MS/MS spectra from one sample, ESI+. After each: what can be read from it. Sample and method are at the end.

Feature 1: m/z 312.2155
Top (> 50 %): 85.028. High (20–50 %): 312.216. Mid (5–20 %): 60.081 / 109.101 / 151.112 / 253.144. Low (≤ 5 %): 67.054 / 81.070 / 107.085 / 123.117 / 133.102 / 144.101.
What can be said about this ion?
CAR 10:2, C17H29NO4, [M+H]+; acylcarnitine by its class-specific fragments. The chain is known only by its carbons and double bonds. RT = 3.4 min.
Annotated peaks: m/z 60.081 C3H10N+; m/z 85.028 C4H5O2+; m/z 109.101 C8H13+; m/z 123.117 C9H15+; m/z 133.102 C10H13+; m/z 151.112 C10H15O+; m/z 253.144 C14H21O4+; m/z 312.216 precursor

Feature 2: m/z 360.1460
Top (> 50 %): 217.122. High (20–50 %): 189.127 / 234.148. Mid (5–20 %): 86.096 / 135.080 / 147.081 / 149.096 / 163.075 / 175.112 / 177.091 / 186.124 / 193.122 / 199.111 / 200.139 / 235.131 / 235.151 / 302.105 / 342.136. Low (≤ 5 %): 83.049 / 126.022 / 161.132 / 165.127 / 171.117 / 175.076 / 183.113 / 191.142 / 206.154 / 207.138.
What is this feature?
Ion formula C16H26NO6S+; adduct and structure open. Estimated probability 0.95. RT = 3.4 min.
Annotated peaks: m/z 86.096 C5H12N+; m/z 126.022 C2H8NO3S+; m/z 135.080 C9H11O+; m/z 147.081 C10H11O+; m/z 149.096 C10H13O+; m/z 163.075 C10H11O2+; m/z 175.112 C12H15O+; m/z 177.091 C11H13O2+; m/z 189.127 C13H17O+; m/z 193.122 C12H17O2+; m/z 199.111 C14H15O+; m/z 206.154 C13H20NO+; m/z 207.138 C13H19O2+; m/z 217.122 C14H17O2+; m/z 234.148 C14H20NO2+; m/z 302.105 C13H20NO5S+; m/z 342.136 C16H24NO5S+

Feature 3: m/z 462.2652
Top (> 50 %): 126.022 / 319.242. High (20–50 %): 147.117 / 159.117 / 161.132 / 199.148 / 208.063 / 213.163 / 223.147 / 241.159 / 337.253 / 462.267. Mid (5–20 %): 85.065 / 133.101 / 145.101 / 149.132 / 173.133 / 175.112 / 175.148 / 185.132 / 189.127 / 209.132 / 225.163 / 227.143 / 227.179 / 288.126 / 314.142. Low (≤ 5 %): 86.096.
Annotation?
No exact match. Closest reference: Taurodeoxycholic acid, CC(CCC(=O)NCCS(=O)(=O)O)C1CCC2C3CCC4CC(O)CCC4(C)C3CC(O)C12C ([M+H-2H2O]+ 464.2829), shifted by -2.0157 (-H2). That gives C26H40NO4S+. The scaffold is a hypothesis. RT = 3.6 min.
Annotated peaks: m/z 126.022 C2H8NO3S+; m/z 133.101 C10H13+; m/z 145.101 C11H13+; m/z 147.117 C11H15+; m/z 149.132 C11H17+; m/z 159.117 C12H15+; m/z 161.132 C12H17+; m/z 173.133 C13H17+; m/z 175.112 C12H15O+; m/z 175.148 C13H19+; m/z 185.132 C14H17+; m/z 199.148 C15H19+; m/z 208.063 C7H14NO4S+; m/z 209.132 C16H17+; m/z 213.163 C16H21+; m/z 223.147 C17H19+; m/z 225.163 C17H21+; m/z 227.143 C16H19O+; m/z 227.179 C17H23+; m/z 241.159 C17H21O+; m/z 288.126 C13H22NO4S+; m/z 319.242 C24H31+; m/z 337.253 C24H33O+; m/z 462.267 precursor

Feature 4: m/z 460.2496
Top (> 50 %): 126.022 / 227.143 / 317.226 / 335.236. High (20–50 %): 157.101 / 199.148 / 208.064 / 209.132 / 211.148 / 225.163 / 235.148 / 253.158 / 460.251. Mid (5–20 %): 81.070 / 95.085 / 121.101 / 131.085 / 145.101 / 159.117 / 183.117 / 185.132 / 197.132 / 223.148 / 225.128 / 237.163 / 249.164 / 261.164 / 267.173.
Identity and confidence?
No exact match. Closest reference: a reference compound, CC(CCC(=O)NCCS(=O)(=O)O)C1CCC2C3C(O)CC4CC(=O)CCC4(C)C3CC(O)C12C ([M+H-2H2O]+ 478.2622), shifted by -18.0106 (-H2O). That gives C26H38NO4S+. Treat the relationship as a lead only. RT = 3.7 min.
Annotated peaks: m/z 126.022 C2H8NO3S+; m/z 145.101 C11H13+; m/z 157.101 C12H13+; m/z 159.117 C12H15+; m/z 183.117 C14H15+; m/z 185.132 C14H17+; m/z 197.132 C15H17+; m/z 199.148 C15H19+; m/z 208.064 C7H14NO4S+; m/z 209.132 C16H17+; m/z 211.148 C16H19+; m/z 223.148 C17H19+; m/z 225.128 C16H17O+; m/z 225.163 C17H21+; m/z 227.143 C16H19O+; m/z 235.148 C18H19+; m/z 237.163 C18H21+; m/z 249.164 C19H21+; m/z 253.158 C18H21O+; m/z 261.164 C20H21+; m/z 267.173 C19H23O+; m/z 317.226 C24H29+; m/z 335.236 C24H31O+; m/z 460.251 precursor

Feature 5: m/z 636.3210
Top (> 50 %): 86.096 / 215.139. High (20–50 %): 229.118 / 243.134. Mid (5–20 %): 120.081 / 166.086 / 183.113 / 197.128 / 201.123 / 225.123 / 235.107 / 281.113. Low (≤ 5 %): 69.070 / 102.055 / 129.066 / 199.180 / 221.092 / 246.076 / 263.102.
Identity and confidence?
Ion formula C30H46N5O10+; adduct and structure open. Estimated probability 0.99. RT = 3.7 min.
Annotated peaks: m/z 86.096 C5H12N+; m/z 120.081 C8H10N+; m/z 166.086 C9H12NO2+; m/z 183.113 C9H15N2O2+; m/z 197.128 C10H17N2O2+; m/z 201.123 C9H17N2O3+; m/z 215.139 C10H19N2O3+; m/z 225.123 C11H17N2O3+; m/z 229.118 C10H17N2O4+; m/z 235.107 C12H15N2O3+; m/z 243.134 C11H19N2O4+; m/z 281.113 C13H17N2O5+

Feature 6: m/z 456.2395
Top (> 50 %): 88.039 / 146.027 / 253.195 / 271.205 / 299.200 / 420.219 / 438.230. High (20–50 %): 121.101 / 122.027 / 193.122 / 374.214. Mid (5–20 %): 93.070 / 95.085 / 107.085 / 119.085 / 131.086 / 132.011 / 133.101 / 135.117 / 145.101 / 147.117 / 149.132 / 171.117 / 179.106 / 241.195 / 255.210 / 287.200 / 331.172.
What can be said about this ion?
Ion formula C23H38NO6S+; adduct and structure open. Estimated probability 0.95. RT = 3.7 min.
Annotated peaks: m/z 88.039 C3H6NO2+; m/z 93.070 C7H9+; m/z 95.085 C7H11+; m/z 107.085 C8H11+; m/z 119.085 C9H11+; m/z 121.101 C9H13+; m/z 122.027 C3H8NO2S+; m/z 131.086 C10H11+; m/z 132.011 C4H6NO2S+; m/z 133.101 C10H13+; m/z 135.117 C10H15+; m/z 145.101 C11H13+; m/z 146.027 C5H8NO2S+; m/z 147.117 C11H15+; m/z 149.132 C11H17+; m/z 171.117 C13H15+; m/z 179.106 C11H15O2+; m/z 193.122 C12H17O2+; m/z 241.195 C18H25+; m/z 253.195 C19H25+; m/z 255.210 C19H27+; m/z 271.205 C19H27O+; m/z 287.200 C19H27O2+; m/z 299.200 C20H27O2+; m/z 331.172 C20H27O2S+; m/z 374.214 C22H32NO2S+; m/z 420.219 C23H34NO4S+; m/z 438.230 C23H36NO5S+

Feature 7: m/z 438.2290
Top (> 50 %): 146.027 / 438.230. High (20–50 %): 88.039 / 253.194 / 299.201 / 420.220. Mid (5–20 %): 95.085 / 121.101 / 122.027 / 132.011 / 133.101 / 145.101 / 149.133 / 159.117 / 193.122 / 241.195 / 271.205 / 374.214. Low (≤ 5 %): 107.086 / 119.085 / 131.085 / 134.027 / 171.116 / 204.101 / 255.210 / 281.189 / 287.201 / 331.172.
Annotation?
Ion formula C23H36NO5S+; adduct and structure open. Estimated probability 0.98. Co-elutes with scan 6, which gives this ion as a fragment: possibly formed in the source. RT = 3.7 min.
Annotated peaks: m/z 88.039 C3H6NO2+; m/z 95.085 C7H11+; m/z 107.086 C8H11+; m/z 119.085 C9H11+; m/z 121.101 C9H13+; m/z 122.027 C3H8NO2S+; m/z 131.085 C10H11+; m/z 132.011 C4H6NO2S+; m/z 133.101 C10H13+; m/z 134.027 C4H8NO2S+; m/z 145.101 C11H13+; m/z 146.027 C5H8NO2S+; m/z 149.133 C11H17+; m/z 159.117 C12H15+; m/z 171.116 C13H15+; m/z 193.122 C12H17O2+; m/z 204.101 C12H14NO2+; m/z 241.195 C18H25+; m/z 253.194 C19H25+; m/z 255.210 C19H27+; m/z 271.205 C19H27O+; m/z 287.201 C19H27O2+; m/z 299.201 C20H27O2+; m/z 331.172 C20H27O2S+; m/z 374.214 C22H32NO2S+; m/z 420.220 C23H34NO4S+; m/z 438.230 precursor

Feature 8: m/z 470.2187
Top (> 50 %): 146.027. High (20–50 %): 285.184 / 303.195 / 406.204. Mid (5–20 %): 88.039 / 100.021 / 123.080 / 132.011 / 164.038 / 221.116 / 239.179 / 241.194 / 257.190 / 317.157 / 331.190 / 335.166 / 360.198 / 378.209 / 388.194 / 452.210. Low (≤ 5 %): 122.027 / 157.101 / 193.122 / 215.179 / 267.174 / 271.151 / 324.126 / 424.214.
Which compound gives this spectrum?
Likely formula C23H35NO7S ([M+H]+, ion C23H36NO7S+). Estimated probability 0.77. RT = 3.7 min.
Annotated peaks: m/z 88.039 C3H6NO2+; m/z 100.021 C4H6NS+; m/z 123.080 C8H11O+; m/z 132.011 C4H6NO2S+; m/z 146.027 C5H8NO2S+; m/z 164.038 C5H10NO3S+; m/z 221.116 C13H17O3+; m/z 239.179 C18H23+; m/z 241.194 C18H25+; m/z 257.190 C18H25O+; m/z 267.174 C19H23O+; m/z 285.184 C19H25O2+; m/z 303.195 C19H27O3+; m/z 317.157 C19H25O2S+; m/z 324.126 C16H22NO4S+; m/z 331.190 C20H27O4+; m/z 335.166 C19H27O3S+; m/z 360.198 C21H30NO2S+; m/z 378.209 C21H32NO3S+; m/z 388.194 C22H30NO3S+; m/z 406.204 C22H32NO4S+; m/z 424.214 C22H34NO5S+; m/z 452.210 C23H34NO6S+

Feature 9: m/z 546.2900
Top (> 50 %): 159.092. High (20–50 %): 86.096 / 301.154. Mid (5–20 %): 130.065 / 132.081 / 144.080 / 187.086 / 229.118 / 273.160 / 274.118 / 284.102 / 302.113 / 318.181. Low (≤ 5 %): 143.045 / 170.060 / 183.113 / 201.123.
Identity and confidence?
Likely formula C27H39N5O7 ([M+H]+, ion C27H40N5O7+). Likely class: Polypeptides. Estimated probability 0.98. RT = 3.9 min.
Annotated peaks: m/z 86.096 C5H12N+; m/z 130.065 C9H8N+; m/z 132.081 C9H10N+; m/z 144.080 C10H10N+; m/z 159.092 C10H11N2+; m/z 187.086 C11H11N2O+; m/z 201.123 C9H17N2O3+; m/z 229.118 C10H17N2O4+; m/z 273.160 C16H21N2O2+; m/z 274.118 C14H16N3O3+; m/z 284.102 C15H14N3O3+; m/z 301.154 C17H21N2O3+; m/z 302.113 C15H16N3O4+; m/z 318.181 C17H24N3O3+

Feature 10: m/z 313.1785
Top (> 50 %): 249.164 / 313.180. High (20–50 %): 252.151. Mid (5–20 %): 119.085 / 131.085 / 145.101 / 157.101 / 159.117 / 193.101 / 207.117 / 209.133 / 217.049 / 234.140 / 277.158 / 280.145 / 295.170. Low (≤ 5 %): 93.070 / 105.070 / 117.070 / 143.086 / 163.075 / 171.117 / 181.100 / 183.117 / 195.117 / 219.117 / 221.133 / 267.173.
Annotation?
Ion formula C20H25O3+; adduct and structure open. Estimated probability 1.00. RT = 3.9 min.
Annotated peaks: m/z 93.070 C7H9+; m/z 105.070 C8H9+; m/z 117.070 C9H9+; m/z 119.085 C9H11+; m/z 131.085 C10H11+; m/z 143.086 C11H11+; m/z 145.101 C11H13+; m/z 157.101 C12H13+; m/z 159.117 C12H15+; m/z 163.075 C10H11O2+; m/z 171.117 C13H15+; m/z 181.100 C14H13+; m/z 183.117 C14H15+; m/z 193.101 C15H13+; m/z 195.117 C15H15+; m/z 207.117 C16H15+; m/z 209.133 C16H17+; m/z 219.117 C17H15+; m/z 221.133 C17H17+; m/z 234.140 C18H18+•; m/z 249.164 C19H21+; m/z 252.151 C18H20O+•; m/z 277.158 C20H21O+; m/z 280.145 C19H20O2+•; m/z 295.170 C20H23O2+; m/z 313.180 precursor

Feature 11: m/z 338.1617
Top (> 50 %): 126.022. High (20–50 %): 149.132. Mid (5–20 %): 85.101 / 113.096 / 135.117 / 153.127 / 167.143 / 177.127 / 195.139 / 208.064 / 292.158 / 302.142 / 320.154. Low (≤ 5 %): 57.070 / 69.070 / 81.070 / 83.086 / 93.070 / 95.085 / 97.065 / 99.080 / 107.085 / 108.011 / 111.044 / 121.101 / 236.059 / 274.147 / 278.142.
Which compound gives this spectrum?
Best ion formula, uncertain: C14H28NO6S+. Estimated probability 0.76. RT = 4.0 min.
Annotated peaks: m/z 85.101 C6H13+; m/z 95.085 C7H11+; m/z 113.096 C7H13O+; m/z 126.022 C2H8NO3S+; m/z 135.117 C10H15+; m/z 149.132 C11H17+; m/z 153.127 C10H17O+; m/z 167.143 C11H19O+; m/z 177.127 C12H17O+; m/z 195.139 C12H19O2+; m/z 208.064 C7H14NO4S+; m/z 278.142 C12H24NO4S+; m/z 292.158 C13H26NO4S+; m/z 302.142 C14H24NO4S+; m/z 320.154 C14H26NO5S+

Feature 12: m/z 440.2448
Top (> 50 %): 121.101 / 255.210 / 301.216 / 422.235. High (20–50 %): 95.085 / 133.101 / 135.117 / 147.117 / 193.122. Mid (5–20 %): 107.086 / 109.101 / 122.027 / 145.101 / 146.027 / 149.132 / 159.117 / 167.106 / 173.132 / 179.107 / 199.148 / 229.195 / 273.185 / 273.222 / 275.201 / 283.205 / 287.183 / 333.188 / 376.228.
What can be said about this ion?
Ion formula C23H38NO5S+; adduct and structure open. Estimated probability 1.00. RT = 4.1 min.
Annotated peaks: m/z 95.085 C7H11+; m/z 107.086 C8H11+; m/z 109.101 C8H13+; m/z 121.101 C9H13+; m/z 122.027 C3H8NO2S+; m/z 133.101 C10H13+; m/z 135.117 C10H15+; m/z 145.101 C11H13+; m/z 146.027 C5H8NO2S+; m/z 147.117 C11H15+; m/z 149.132 C11H17+; m/z 159.117 C12H15+; m/z 167.106 C10H15O2+; m/z 173.132 C13H17+; m/z 179.107 C11H15O2+; m/z 193.122 C12H17O2+; m/z 199.148 C15H19+; m/z 229.195 C17H25+; m/z 255.210 C19H27+; m/z 273.185 C18H25O2+; m/z 273.222 C19H29O+; m/z 275.201 C18H27O2+; m/z 283.205 C20H27O+; m/z 287.183 C19H27S+; m/z 301.216 C20H29O2+; m/z 333.188 C20H29O2S+; m/z 422.235 C23H36NO4S+

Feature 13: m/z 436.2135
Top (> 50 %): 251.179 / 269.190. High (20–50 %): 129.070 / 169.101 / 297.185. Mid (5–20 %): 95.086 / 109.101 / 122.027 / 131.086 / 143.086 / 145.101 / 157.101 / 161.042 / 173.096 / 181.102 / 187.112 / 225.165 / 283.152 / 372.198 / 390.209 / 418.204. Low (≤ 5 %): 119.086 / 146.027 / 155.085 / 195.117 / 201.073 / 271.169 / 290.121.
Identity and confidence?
Likely formula C23H33NO5S ([M+H]+, ion C23H34NO5S+). Estimated probability 0.82. RT = 4.2 min.
Annotated peaks: m/z 95.086 C7H11+; m/z 109.101 C8H13+; m/z 122.027 C3H8NO2S+; m/z 129.070 C10H9+; m/z 131.086 C10H11+; m/z 143.086 C11H11+; m/z 145.101 C11H13+; m/z 146.027 C5H8NO2S+; m/z 155.085 C12H11+; m/z 157.101 C12H13+; m/z 161.042 C10H9S+; m/z 169.101 C13H13+; m/z 173.096 C12H13O+; m/z 181.102 C14H13+; m/z 187.112 C13H15O+; m/z 195.117 C15H15+; m/z 201.073 C13H13S+; m/z 251.179 C19H23+; m/z 269.190 C19H25O+; m/z 283.152 C19H23S+; m/z 290.121 C16H20NO2S+; m/z 297.185 C20H25O2+; m/z 372.198 C22H30NO2S+; m/z 390.209 C22H32NO3S+; m/z 418.204 C23H32NO4S+

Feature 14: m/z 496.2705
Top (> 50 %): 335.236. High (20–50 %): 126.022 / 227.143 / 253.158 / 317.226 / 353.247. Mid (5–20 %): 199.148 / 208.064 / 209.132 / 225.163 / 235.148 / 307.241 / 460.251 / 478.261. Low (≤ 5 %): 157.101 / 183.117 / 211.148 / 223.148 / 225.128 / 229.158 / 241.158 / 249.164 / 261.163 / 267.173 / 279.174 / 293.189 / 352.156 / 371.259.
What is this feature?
Ion formula C26H42NO6S+; adduct and structure open. Likely class: Steroids and steroid derivatives. Estimated probability 1.00. RT = 4.2 min.
Annotated peaks: m/z 126.022 C2H8NO3S+; m/z 199.148 C15H19+; m/z 208.064 C7H14NO4S+; m/z 209.132 C16H17+; m/z 225.163 C17H21+; m/z 227.143 C16H19O+; m/z 235.148 C18H19+; m/z 253.158 C18H21O+; m/z 307.241 C23H31+; m/z 317.226 C24H29+; m/z 335.236 C24H31O+; m/z 353.247 C24H33O2+; m/z 371.259 C24H35O3+; m/z 460.251 C26H38NO4S+; m/z 478.261 C26H40NO5S+

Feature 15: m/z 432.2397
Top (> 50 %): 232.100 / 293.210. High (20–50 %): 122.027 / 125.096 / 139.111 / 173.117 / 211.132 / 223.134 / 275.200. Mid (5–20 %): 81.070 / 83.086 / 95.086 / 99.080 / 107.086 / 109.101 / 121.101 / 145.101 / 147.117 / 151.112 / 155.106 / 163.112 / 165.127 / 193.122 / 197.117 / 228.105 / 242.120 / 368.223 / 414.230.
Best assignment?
Best ion formula, uncertain: C21H38NO6S+. Estimated probability 0.69. RT = 4.3 min.
Annotated peaks: m/z 81.070 C6H9+; m/z 83.086 C6H11+; m/z 95.086 C7H11+; m/z 99.080 C6H11O+; m/z 107.086 C8H11+; m/z 109.101 C8H13+; m/z 121.101 C9H13+; m/z 122.027 C3H8NO2S+; m/z 125.096 C8H13O+; m/z 139.111 C9H15O+; m/z 145.101 C11H13+; m/z 147.117 C11H15+; m/z 151.112 C10H15O+; m/z 155.106 C9H15O2+; m/z 163.112 C11H15O+; m/z 165.127 C11H17O+; m/z 173.117 C9H17O3+; m/z 193.122 C12H17O2+; m/z 197.117 C11H17O3+; m/z 211.132 C12H19O3+; m/z 223.134 C13H19O3+; m/z 228.105 C11H18NO2S+; m/z 232.100 C10H18NO3S+; m/z 242.120 C12H20NO2S+; m/z 275.200 C18H27O2+; m/z 293.210 C18H29O3+; m/z 414.230 C21H36NO5S+

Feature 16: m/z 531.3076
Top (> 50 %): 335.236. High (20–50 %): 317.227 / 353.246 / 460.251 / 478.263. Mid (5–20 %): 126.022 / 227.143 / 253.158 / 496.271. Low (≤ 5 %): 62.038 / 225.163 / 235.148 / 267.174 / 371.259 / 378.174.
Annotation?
Likely formula C26H43NO7S ([M+NH4]+, ion C26H47N2O7S+). Likely class: Steroids and steroid derivatives. Estimated probability 0.95. RT = 4.3 min.
Annotated peaks: m/z 126.022 C2H8NO3S+; m/z 227.143 C16H19O+; m/z 317.227 C24H29+; m/z 371.259 C24H35O3+; m/z 460.251 C26H38NO4S+; m/z 478.263 C26H40NO5S+; m/z 496.271 C26H42NO6S+
Chance of each structure for C26H43NO7S [M+NH4]+: 7-oxo-taurodeoxycholate, CC(CCC(=O)NCCS(=O)(=O)O)C1CCC2C3C(=O)CC4CC(O)CCC4(C)C3CC(O)C12C (0.44); not listed (0.56)

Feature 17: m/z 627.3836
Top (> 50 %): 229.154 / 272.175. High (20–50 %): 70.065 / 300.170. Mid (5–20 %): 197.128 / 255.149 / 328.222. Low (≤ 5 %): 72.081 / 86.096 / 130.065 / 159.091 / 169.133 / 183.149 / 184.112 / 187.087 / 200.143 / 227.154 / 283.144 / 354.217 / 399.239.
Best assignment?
Ion formula C33H51N6O6+; adduct and structure open. Likely class: Polypeptides. Estimated probability 0.99. RT = 4.3 min.
Annotated peaks: m/z 70.065 C4H8N+; m/z 159.091 C10H11N2+; m/z 197.128 C10H17N2O2+; m/z 229.154 C11H21N2O3+; m/z 255.149 C16H19N2O+; m/z 272.175 C16H22N3O+; m/z 300.170 C17H22N3O2+; m/z 328.222 C16H30N3O4+

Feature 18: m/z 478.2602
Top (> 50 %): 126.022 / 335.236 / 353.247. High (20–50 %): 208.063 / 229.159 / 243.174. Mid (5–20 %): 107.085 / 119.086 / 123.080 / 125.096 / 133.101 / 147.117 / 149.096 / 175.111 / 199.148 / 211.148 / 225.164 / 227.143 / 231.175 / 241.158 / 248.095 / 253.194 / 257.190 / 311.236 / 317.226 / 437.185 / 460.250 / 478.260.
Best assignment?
Ion formula C26H40NO5S+; adduct and structure open. Likely class: Steroids and steroid derivatives. Estimated probability 0.99. Possibly an in-source product of scan 16. RT = 4.3 min.
Annotated peaks: m/z 107.085 C8H11+; m/z 119.086 C9H11+; m/z 123.080 C8H11O+; m/z 125.096 C8H13O+; m/z 126.022 C2H8NO3S+; m/z 133.101 C10H13+; m/z 147.117 C11H15+; m/z 149.096 C10H13O+; m/z 175.111 C12H15O+; m/z 199.148 C15H19+; m/z 208.063 C7H14NO4S+; m/z 211.148 C16H19+; m/z 225.164 C17H21+; m/z 227.143 C16H19O+; m/z 229.159 C16H21O+; m/z 231.175 C16H23O+; m/z 241.158 C17H21O+; m/z 243.174 C17H23O+; m/z 248.095 C10H18NO4S+; m/z 253.194 C19H25+; m/z 257.190 C18H25O+; m/z 311.236 C22H31O+; m/z 317.226 C24H29+; m/z 335.236 C24H31O+; m/z 353.247 C24H33O2+; m/z 460.250 C26H38NO4S+; m/z 478.260 precursor

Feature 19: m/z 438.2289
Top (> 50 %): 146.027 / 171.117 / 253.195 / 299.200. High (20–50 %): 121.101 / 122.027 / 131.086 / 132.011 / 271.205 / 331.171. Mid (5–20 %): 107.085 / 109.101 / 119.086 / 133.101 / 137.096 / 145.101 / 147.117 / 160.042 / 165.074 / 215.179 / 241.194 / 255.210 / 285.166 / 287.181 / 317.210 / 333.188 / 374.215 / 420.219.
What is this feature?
Likely formula C23H35NO5S ([M+H]+, ion C23H36NO5S+). Estimated probability 0.76. RT = 4.3 min.
Annotated peaks: m/z 107.085 C8H11+; m/z 109.101 C8H13+; m/z 119.086 C9H11+; m/z 121.101 C9H13+; m/z 122.027 C3H8NO2S+; m/z 131.086 C10H11+; m/z 132.011 C4H6NO2S+; m/z 133.101 C10H13+; m/z 137.096 C9H13O+; m/z 145.101 C11H13+; m/z 146.027 C5H8NO2S+; m/z 147.117 C11H15+; m/z 160.042 C6H10NO2S+; m/z 165.074 C10H13S+; m/z 171.117 C13H15+; m/z 215.179 C16H23+; m/z 241.194 C18H25+; m/z 253.195 C19H25+; m/z 255.210 C19H27+; m/z 271.205 C19H27O+; m/z 285.166 C19H25S+; m/z 299.200 C20H27O2+; m/z 317.210 C20H29O3+; m/z 331.171 C20H27O2S+; m/z 333.188 C20H29O2S+; m/z 374.215 C22H32NO2S+; m/z 420.219 C23H34NO4S+

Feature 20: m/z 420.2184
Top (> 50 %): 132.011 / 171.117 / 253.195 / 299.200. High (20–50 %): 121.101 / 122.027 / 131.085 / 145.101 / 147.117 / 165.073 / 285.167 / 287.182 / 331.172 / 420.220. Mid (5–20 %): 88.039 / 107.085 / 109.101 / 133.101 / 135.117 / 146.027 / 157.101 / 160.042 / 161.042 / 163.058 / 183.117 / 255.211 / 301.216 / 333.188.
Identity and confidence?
Best ion formula, uncertain: C23H34NO4S+. Estimated probability 0.80. Co-elutes with scan 19, which gives this ion as a fragment: possibly formed in the source. RT = 4.3 min.
Annotated peaks: m/z 88.039 C3H6NO2+; m/z 107.085 C8H11+; m/z 109.101 C8H13+; m/z 121.101 C9H13+; m/z 122.027 C3H8NO2S+; m/z 131.085 C10H11+; m/z 132.011 C4H6NO2S+; m/z 133.101 C10H13+; m/z 135.117 C10H15+; m/z 145.101 C11H13+; m/z 146.027 C5H8NO2S+; m/z 147.117 C11H15+; m/z 157.101 C12H13+; m/z 160.042 C6H10NO2S+; m/z 161.042 C10H9S+; m/z 163.058 C10H11S+; m/z 165.073 C10H13S+; m/z 171.117 C13H15+; m/z 183.117 C14H15+; m/z 253.195 C19H25+; m/z 255.211 C19H27+; m/z 285.167 C19H25S+; m/z 287.182 C19H27S+; m/z 299.200 C20H27O2+; m/z 301.216 C20H29O2+; m/z 331.172 C20H27O2S+; m/z 333.188 C20H29O2S+; m/z 420.220 precursor

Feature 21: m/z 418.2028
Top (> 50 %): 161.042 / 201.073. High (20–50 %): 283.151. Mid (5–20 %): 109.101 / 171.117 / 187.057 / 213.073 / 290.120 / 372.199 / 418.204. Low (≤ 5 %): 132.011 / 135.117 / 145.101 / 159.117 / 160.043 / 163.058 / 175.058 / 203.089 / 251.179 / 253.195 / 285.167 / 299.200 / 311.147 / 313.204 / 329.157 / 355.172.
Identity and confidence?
Best ion formula, uncertain: C23H32NO4S+. Estimated probability 0.87. RT = 4.3 min.
Annotated peaks: m/z 109.101 C8H13+; m/z 161.042 C10H9S+; m/z 171.117 C13H15+; m/z 187.057 C12H11S+; m/z 201.073 C13H13S+; m/z 213.073 C14H13S+; m/z 283.151 C19H23S+; m/z 290.120 C16H20NO2S+; m/z 372.199 C22H30NO2S+; m/z 418.204 precursor

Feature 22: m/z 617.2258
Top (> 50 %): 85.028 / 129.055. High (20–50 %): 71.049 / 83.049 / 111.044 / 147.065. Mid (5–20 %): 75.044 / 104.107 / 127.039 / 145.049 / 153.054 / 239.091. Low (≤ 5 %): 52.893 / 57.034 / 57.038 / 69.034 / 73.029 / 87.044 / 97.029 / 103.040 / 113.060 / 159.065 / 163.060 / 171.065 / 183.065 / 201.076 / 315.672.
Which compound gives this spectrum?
Ion formula C24H41O18+; adduct and structure open. Estimated probability 0.91. RT = 4.4 min.
Annotated peaks: m/z 57.034 C3H5O+; m/z 71.049 C4H7O+; m/z 75.044 C3H7O2+; m/z 83.049 C5H7O+; m/z 85.028 C4H5O2+; m/z 111.044 C6H7O2+; m/z 127.039 C6H7O3+; m/z 129.055 C6H9O3+; m/z 145.049 C6H9O4+; m/z 147.065 C6H11O4+; m/z 153.054 C8H9O3+; m/z 171.065 C8H11O4+; m/z 239.091 C12H15O5+

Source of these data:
Organism: Nasua nasua
MS platform: Q Exactive
Sample: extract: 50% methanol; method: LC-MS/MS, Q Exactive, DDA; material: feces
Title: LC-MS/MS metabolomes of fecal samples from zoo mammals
Tags: Feces
Repository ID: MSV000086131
